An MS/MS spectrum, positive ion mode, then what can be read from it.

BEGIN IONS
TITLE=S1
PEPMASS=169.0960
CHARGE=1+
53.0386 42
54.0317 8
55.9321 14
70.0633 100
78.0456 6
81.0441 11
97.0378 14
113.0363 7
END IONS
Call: Likely formula C8H12N2O2 ([M+H]+, ion C8H13N2O2+). RT = 0.6 min.
Peak formulas, by exact mass: 53.0386 C4H5+ | 70.0633 C4H8N+ loss of C4H5NO2 | 81.0441 C4H5N2+ loss of C4H8O2 | 97.0378 C4H5N2O+ loss of C4H8O

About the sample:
Sample origin: Antarctic bacteria
Instrument: Agilent QTOF
Run details: medium: M2
Data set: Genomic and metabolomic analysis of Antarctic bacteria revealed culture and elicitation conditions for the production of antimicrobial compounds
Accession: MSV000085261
